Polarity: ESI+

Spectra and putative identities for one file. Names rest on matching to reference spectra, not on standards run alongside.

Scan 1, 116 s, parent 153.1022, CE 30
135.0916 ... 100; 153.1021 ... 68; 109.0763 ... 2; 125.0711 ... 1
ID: Ion formula C8H13N2O+; adduct and structure open.
Annotated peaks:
- 153.1021: precursor
- 135.0916: C8H11N2+ (H2O lost)

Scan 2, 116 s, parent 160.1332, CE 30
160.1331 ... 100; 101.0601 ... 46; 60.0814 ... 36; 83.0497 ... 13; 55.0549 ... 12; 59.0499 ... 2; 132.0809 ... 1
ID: Ion formula C8H18NO2+; adduct and structure open.
Annotated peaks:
- 160.1331: precursor
- 101.0601: C5H9O2+ (C3H9N lost)
- 83.0497: C5H7O+ (C3H11NO lost)
- 60.0814: C3H10N+
- 59.0499: C3H7O+
- 55.0549: C4H7+

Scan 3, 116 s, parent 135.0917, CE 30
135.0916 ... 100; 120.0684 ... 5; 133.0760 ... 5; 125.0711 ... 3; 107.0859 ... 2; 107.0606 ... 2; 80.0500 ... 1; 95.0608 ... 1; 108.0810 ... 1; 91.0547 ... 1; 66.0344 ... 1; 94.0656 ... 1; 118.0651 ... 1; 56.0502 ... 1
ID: Ion formula C8H11N2+; adduct and structure open. Class: Diazines.
Structure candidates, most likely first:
- 2-Methyl-5-(1-propenyl)pyrazine, CC=Cc1cnc(C)cn1 as [M+H]+: 11%
- 2-Methyl-6-(1-propenyl)pyrazine, CC=Cc1cncc(C)n1 as [M+H]+: 10%
- 2-ethenyl-3,5-dimethylpyrazine, C=Cc1ncc(C)nc1C as [M+H]+: 5%
- 2-Methyl-6,7-dihydro-5H-cyclopentapyrazine, Cc1cnc2c(n1)CCC2 as [M+H]+: 4%
- 1-(5-methylpyrazin-2-yl)propan-1-ol, CCC(O)c1cnc(C)cn1 as [M+H-H2O]+ (in silico): 4%
- none of these: 66%
Annotated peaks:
- 135.0916: precursor
- 120.0684: C7H8N2+•
- 118.0651: C8H8N+ (NH3 lost)
- 108.0810: C7H10N+ (HCN lost)
- 107.0606: C6H7N2+ (C2H4 lost)
- 95.0608: C5H7N2+ (C3H4 lost)
- 94.0656: C6H8N+ (C2H3N lost)
- 91.0547: C7H7+ (CH4N2 lost)
- 80.0500: C5H6N+ (C3H5N lost)
- 66.0344: C4H4N+ (C4H7N lost)
- 56.0502: C3H6N+ (C5H5N lost)

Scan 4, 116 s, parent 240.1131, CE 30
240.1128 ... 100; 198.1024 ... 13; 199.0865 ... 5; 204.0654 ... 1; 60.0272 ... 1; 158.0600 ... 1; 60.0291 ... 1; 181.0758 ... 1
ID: Ion formula probably C14H14N3O+.
Annotated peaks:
- 240.1128: precursor
- 199.0865: C12H11N2O+ (C2H3N lost)
- 198.1024: C12H12N3+ (C2H2O lost)
- 181.0758: C12H9N2+ (C2H5NO lost)
- 158.0600: C10H8NO+ (C4H6N2 lost)

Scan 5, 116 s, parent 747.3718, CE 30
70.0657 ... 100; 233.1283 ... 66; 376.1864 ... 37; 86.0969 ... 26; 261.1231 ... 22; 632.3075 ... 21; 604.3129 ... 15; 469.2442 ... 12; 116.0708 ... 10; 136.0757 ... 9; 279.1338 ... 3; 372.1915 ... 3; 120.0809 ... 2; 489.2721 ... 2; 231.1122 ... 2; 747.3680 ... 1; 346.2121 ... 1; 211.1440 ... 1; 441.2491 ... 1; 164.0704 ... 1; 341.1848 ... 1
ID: Likely formula C39H50N6O9 ([M+H]+, ion C39H51N6O9+). Class: Polypeptides.
Structure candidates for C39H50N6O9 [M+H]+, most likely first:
- CC(C)CC(NC(=O)C(Cc1ccccc1)NC(=O)C1CCC(=O)N1)C(=O)N1CCCC1C(=O)NC(Cc1ccc(O)cc1)C(=O)N1CCCC1C(=O)O (in silico): 10%
- none of these: 90%
Annotated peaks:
- 747.3680: precursor
- 632.3075: C34H42N5O7+
- 604.3129: C33H42N5O6+
- 376.1864: C19H26N3O5+
- 261.1231: C14H17N2O3+
- 233.1283: C13H17N2O2+
- 136.0757: C8H10NO+
- 116.0708: C5H10NO2+
- 86.0969: C5H12N+
- 70.0657: C4H8N+

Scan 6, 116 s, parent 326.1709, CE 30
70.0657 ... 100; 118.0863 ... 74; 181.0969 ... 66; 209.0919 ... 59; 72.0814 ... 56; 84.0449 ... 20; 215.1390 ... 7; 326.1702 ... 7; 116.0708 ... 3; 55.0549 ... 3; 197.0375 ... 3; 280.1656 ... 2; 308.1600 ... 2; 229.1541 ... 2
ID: Ion formula C15H24N3O5+; adduct and structure open.
Structure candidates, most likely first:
- Glu-Pro-Val, CC(C)C(NC(=O)C1CCCN1C(=O)C(N)CCC(=O)O)C(=O)O as [M+H-H2O]+: 17%
- CC(C)C(NC(=O)C1CCCN1C(=O)C1CCC(=O)N1)C(=O)O as [M+H]+ (in silico): 5%
- CCCC(NC(=O)C1CCCN1C(=O)C1CCC(=O)N1)C(=O)O as [M+H]+ (in silico): 3%
- none of these: 75%
Annotated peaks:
- 326.1702: precursor
- 215.1390: C10H19N2O3+
- 209.0919: C10H13N2O3+
- 181.0969: C9H13N2O2+
- 118.0863: C5H12NO2+
- 84.0449: C4H6NO+
- 72.0814: C4H10N+
- 70.0657: C4H8N+

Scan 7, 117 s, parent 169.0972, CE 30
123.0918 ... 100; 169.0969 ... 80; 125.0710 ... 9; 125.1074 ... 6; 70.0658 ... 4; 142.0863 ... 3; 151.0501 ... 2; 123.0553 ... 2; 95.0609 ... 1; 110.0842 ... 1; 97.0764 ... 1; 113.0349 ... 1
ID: Likely formula C8H12N2O2 ([M+H]+, ion C8H13N2O2+).
Annotated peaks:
- 169.0969: precursor
- 125.1074: C7H13N2+ (CO2 lost)
- 125.0710: C6H9N2O+ (C2H4O lost)
- 123.0918: C7H11N2+ (CH2O2 lost)

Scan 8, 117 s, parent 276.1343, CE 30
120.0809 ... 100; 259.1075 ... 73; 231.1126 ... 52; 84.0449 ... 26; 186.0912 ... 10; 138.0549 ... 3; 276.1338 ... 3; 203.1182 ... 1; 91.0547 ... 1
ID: Ion formula C14H18N3O3+; adduct and structure open. Class: Carboxylic acids and derivatives.
Structure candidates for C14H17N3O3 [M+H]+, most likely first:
- Cyclo(S-Phe-S-Gln), NC(=O)CCC1NC(=O)C(Cc2ccccc2)NC1=O: 30%
- none of these: 70%
Annotated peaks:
- 276.1338: precursor
- 259.1075: C14H15N2O3+ (NH3 lost)
- 231.1126: C13H15N2O2+ (CH3NO lost)
- 186.0912: C12H12NO+ (C2H6N2O2 lost)
- 120.0809: C8H10N+
- 84.0449: C4H6NO+

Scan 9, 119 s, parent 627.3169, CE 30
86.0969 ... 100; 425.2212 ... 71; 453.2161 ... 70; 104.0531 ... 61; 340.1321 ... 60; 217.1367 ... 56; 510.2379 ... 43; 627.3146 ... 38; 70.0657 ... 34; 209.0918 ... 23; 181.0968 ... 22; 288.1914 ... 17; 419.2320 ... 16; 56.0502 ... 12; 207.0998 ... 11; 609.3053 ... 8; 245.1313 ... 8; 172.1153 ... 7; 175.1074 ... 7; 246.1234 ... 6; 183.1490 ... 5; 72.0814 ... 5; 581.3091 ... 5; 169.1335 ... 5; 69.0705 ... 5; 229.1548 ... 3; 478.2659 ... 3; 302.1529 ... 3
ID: Likely formula C28H46N6O8S ([M+H]+, ion C28H47N6O8S+). Class: Polypeptides.
Structure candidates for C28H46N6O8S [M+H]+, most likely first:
- CCC(C)C(NC(=O)C(CCSC)NC(=O)C1CCCN1C(=O)C1CCC(=O)N1)C(=O)NCC(=O)NC(C(=O)O)C(C)C (in silico): 18%
- none of these: 82%
Annotated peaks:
- 627.3146: precursor
- 609.3053: C28H45N6O7S+ (H2O lost)
- 510.2379: C23H36N5O6S+
- 453.2161: C21H33N4O5S+
- 288.1914: C13H26N3O4+
- 246.1234: C13H16N3O2+
- 245.1313: C11H21N2O2S+
- 217.1367: C10H21N2OS+
- 209.0918: C10H13N2O3+
- 207.0998: C8H11N6O+
- 183.1490: C10H19N2O+
- 181.0968: C9H13N2O2+
- 175.1074: C7H15N2O3+
- 172.1153: C9H18NS+
- 169.1335: C9H17N2O+
- 104.0531: C4H10NS+
- 86.0969: C5H12N+
- 72.0814: C4H10N+
- 70.0657: C4H8N+
- 69.0705: C5H9+
- 56.0502: C3H6N+

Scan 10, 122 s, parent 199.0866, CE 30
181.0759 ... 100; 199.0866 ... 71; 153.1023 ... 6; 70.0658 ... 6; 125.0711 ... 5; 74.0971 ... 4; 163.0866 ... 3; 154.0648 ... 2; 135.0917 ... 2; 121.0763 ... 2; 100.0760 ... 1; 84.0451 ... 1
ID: Likely formula C12H10N2O ([M+H]+, ion C12H11N2O+).
Structure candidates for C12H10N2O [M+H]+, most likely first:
- OCc1nccc2c1[nH]c1ccccc12: 18%
- 9H-pyrido[3,4-b]indol-3-ylmethanol, OCc1cc2c(cn1)[nH]c1ccccc12: 9%
- none of these: 73%
Annotated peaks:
- 199.0866: precursor
- 181.0759: C12H9N2+ (H2O lost)

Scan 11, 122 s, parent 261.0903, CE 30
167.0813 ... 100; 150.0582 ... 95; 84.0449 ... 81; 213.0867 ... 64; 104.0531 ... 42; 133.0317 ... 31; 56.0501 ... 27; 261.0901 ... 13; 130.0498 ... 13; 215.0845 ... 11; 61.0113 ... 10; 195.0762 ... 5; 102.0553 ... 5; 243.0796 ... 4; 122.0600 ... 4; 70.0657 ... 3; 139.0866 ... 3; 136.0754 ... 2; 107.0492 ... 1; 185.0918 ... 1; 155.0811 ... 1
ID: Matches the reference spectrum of PyroGlu-Met. Formula C10H16N2O4S, ion [M+H]+, structure CSCCC(NC(=O)C1CCC(=O)N1)C(=O)O. Compound class: Organic acids and derivatives / Carboxylic acids and derivatives.
Annotated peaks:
- 261.0901: precursor
- 243.0796: C10H15N2O3S+ (H2O lost)
- 215.0845: C9H15N2O2S+ (CH2O2 lost)
- 213.0867: C9H13N2O4+ (CH4S lost)
- 195.0762: C9H11N2O3+ (CH6OS lost)
- 185.0918: C8H13N2O3+ (C2H4OS lost)
- 167.0813: C8H11N2O2+ (C2H6O2S lost)
- 150.0582: C5H12NO2S+
- 139.0866: C7H11N2O+
- 133.0317: C5H9O2S+
- 130.0498: C5H8NO3+
- 122.0600: C7H8NO+
- 104.0531: C4H10NS+
- 102.0553: C4H8NO2+
- 84.0449: C4H6NO+

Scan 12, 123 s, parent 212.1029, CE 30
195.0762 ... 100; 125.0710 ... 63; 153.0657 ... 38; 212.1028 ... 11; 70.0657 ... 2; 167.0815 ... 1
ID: Likely formula C9H13N3O3 ([M+H]+, ion C9H14N3O3+). Class: Carboxylic acids and derivatives.
Structure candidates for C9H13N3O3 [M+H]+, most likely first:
- NC(=O)CC1NC(=O)C2CCCN2C1=O (in silico): 12%
- none of these: 88%
Annotated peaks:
- 212.1028: precursor
- 195.0762: C9H11N2O3+ (NH3 lost)
- 153.0657: C7H9N2O2+ (C2H5NO lost)
- 125.0710: C6H9N2O+ (C3H5NO2 lost)

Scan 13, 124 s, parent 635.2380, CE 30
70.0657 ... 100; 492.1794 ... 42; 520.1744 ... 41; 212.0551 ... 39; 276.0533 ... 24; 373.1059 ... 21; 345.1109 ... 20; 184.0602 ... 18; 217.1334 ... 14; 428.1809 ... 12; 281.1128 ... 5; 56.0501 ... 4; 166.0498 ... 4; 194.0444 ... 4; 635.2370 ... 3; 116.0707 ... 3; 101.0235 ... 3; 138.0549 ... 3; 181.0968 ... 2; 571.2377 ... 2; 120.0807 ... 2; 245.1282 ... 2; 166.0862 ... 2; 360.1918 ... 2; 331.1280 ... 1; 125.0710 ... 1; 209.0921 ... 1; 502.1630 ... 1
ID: Likely formula C29H38N4O10S ([M+H]+, ion C29H39N4O10S+).
Annotated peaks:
- 635.2370: precursor
- 520.1744: C24H30N3O8S+
- 492.1794: C23H30N3O7S+
- 373.1059: C15H21N2O7S+
- 281.1128: C13H17N2O5+
- 217.1334: C13H17N2O+
- 212.0551: C9H10NO5+
- 184.0602: C8H10NO4+
- 166.0498: C8H8NO3+
- 70.0657: C4H8N+
- 56.0501: C3H6N+

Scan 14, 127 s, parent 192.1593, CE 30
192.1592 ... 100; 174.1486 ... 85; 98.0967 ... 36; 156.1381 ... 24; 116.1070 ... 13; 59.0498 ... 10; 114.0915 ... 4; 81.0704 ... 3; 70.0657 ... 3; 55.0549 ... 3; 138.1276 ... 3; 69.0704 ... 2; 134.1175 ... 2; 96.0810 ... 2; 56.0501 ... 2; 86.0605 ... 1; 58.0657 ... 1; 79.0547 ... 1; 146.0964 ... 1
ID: C9H21NO3, seen as [M+H]+. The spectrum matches Triisopropanolamine, CC(O)CN(CC(C)O)CC(C)O (MSI level 2).
Annotated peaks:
- 192.1592: precursor
- 174.1486: C9H20NO2+ (H2O lost)
- 156.1381: C9H18NO+ (2 H2O lost)
- 138.1276: C9H16N+ (3 H2O lost)
- 116.1070: C6H14NO+ (C3H8O2 lost)
- 114.0915: C6H12NO+ (C3H10O2 lost)
- 98.0967: C6H12N+ (C3H10O3 lost)
- 96.0810: C6H10N+ (C3H12O3 lost)
- 81.0704: C6H9+
- 59.0498: C3H7O+

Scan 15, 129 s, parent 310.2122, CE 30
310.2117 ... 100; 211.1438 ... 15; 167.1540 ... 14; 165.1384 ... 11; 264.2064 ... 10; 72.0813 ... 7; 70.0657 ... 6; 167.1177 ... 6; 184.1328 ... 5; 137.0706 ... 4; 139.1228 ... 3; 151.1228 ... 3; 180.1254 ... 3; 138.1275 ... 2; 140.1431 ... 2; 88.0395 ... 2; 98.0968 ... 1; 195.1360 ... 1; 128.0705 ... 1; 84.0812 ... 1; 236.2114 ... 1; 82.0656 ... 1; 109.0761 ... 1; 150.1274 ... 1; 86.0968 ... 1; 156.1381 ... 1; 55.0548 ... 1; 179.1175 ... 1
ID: Ion formula C16H28N3O3+; adduct and structure open.
Annotated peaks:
- 310.2117: precursor
- 264.2064: C15H26N3O+ (CH2O2 lost)
- 236.2114: C14H26N3+ (C2H2O3 lost)
- 211.1438: C11H19N2O2+ (C5H9NO lost)
- 184.1328: C10H18NO2+
- 180.1254: C10H16N2O+•
- 179.1175: C10H15N2O+
- 167.1540: C10H19N2+
- 167.1177: C9H15N2O+
- 165.1384: C10H17N2+
- 156.1381: C9H18NO+
- 151.1228: C9H15N2+
- 150.1274: C10H16N+
- 140.1431: C9H18N+
- 139.1228: C8H15N2+
- 138.1275: C9H16N+
- 137.0706: C7H9N2O+
- 128.0705: C6H10NO2+
- 109.0761: C6H9N2+
- 98.0968: C6H12N+
- 88.0395: C3H6NO2+
- 86.0968: C5H12N+
- 84.0812: C5H10N+
- 82.0656: C5H8N+
- 72.0813: C4H10N+
- 70.0657: C4H8N+
- 55.0548: C4H7+

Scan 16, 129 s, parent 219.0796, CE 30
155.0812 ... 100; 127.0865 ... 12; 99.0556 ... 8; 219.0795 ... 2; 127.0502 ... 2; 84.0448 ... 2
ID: Likely formula C8H14N2O3S ([M+H]+, ion C8H15N2O3S+). Class: Carboxylic acids and derivatives.
Structure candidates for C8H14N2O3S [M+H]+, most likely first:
- CC1NC(=O)C(CC[S+](C)[O-])NC1=O (in silico): 10%
- none of these: 90%
Annotated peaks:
- 219.0795: precursor
- 155.0812: C7H11N2O2+ (CH4OS lost)
- 127.0865: C6H11N2O+ (C2H4O2S lost)
- 99.0556: C4H7N2O+

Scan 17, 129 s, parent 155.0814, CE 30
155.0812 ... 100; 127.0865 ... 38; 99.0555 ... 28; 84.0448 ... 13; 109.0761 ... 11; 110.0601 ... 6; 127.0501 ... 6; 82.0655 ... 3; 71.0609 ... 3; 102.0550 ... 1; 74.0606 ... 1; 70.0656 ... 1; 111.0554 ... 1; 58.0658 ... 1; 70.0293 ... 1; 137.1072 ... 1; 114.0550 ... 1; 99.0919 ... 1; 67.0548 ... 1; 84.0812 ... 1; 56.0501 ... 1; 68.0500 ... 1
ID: Ion formula C7H11N2O2+; adduct and structure open.
Annotated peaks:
- 155.0812: precursor
- 127.0865: C6H11N2O+ (CO lost)
- 127.0501: C5H7N2O2+ (C2H4 lost)
- 110.0601: C6H8NO+ (CH3NO lost)
- 109.0761: C6H9N2+ (CH2O2 lost)
- 99.0555: C4H7N2O+ (C3H4O lost)
- 84.0448: C4H6NO+ (C3H5NO lost)
- 82.0655: C5H8N+ (C2H3NO2 lost)
- 71.0609: C3H7N2+ (C4H4O2 lost)

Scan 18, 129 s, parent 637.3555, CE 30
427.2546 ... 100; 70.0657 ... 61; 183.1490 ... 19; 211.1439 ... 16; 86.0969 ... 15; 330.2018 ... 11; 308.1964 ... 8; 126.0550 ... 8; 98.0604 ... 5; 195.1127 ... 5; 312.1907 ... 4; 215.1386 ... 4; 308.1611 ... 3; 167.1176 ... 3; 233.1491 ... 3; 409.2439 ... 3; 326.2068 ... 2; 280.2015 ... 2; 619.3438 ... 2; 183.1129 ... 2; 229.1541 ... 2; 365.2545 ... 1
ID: Likely formula C30H48N6O9 ([M+H]+, ion C30H49N6O9+). Class: Polypeptides.
Structure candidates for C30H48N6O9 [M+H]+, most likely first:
- CCC(C)C(NC(=O)C1CCCN1C(=O)C1CCCN1C(=O)C(NC(=O)C1CCC(=O)N1)C(C)C)C(=O)NC(C(=O)O)C(C)O (in silico): 7%
- CC(C)CC(NC(=O)C1CCCN1C(=O)C1CCCN1C(=O)C(NC(=O)C1CCC(=O)N1)C(C)C)C(=O)NC(C(=O)O)C(C)O (in silico): 7%
- none of these: 86%
Annotated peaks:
- 427.2546: C20H35N4O6+
- 330.2018: C15H28N3O5+
- 308.1964: C16H26N3O3+
- 211.1439: C11H19N2O2+
- 195.1127: C10H15N2O2+
- 183.1490: C10H19N2O+
- 126.0550: C6H8NO2+
- 98.0604: C5H8NO+
- 86.0969: C5H12N+
- 70.0657: C4H8N+

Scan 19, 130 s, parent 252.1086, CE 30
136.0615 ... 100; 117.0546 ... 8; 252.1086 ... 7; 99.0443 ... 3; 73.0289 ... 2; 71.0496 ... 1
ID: Level 2: Deoxyadenosine | C10H13N5O3 | [M+H]+ | Nc1ncnc2c1ncn2C1CC(O)C(CO)O1. (Purine nucleosides).
Annotated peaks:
- 252.1086: precursor
- 136.0615: C5H6N5+ protonated adenine
- 117.0546: C5H9O3+
- 99.0443: C5H7O2+
- 73.0289: C3H5O2+
- 71.0496: C4H7O+

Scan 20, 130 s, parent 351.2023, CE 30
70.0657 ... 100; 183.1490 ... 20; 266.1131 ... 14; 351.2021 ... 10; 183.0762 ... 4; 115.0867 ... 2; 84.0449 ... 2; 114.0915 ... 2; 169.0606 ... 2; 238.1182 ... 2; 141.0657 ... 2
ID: Ion formula C17H27N4O4+; adduct and structure open. Class: Carboxylic acids and derivatives.
Annotated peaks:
- 351.2021: precursor
- 266.1131: C12H16N3O4+ (C5H11N lost)
- 183.1490: C10H19N2O+
- 183.0762: C8H11N2O3+
- 70.0657: C4H8N+

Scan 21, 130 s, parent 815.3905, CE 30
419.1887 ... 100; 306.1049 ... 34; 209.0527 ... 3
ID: Likely formula C18H28N4O6 ([2M+Na]+, ion C36H56N8NaO12+). This ion alone may not settle the call.
Annotated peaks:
- 306.1049: C9H16N5O7+

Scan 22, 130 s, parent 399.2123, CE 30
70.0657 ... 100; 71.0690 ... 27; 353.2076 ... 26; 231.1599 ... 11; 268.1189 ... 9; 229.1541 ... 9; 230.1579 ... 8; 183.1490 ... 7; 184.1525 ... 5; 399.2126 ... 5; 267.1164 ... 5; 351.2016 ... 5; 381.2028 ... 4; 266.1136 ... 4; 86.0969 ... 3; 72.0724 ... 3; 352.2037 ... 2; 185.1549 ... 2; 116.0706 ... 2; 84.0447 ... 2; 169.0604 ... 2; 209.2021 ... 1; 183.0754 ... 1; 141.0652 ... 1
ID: No confident match or formula.
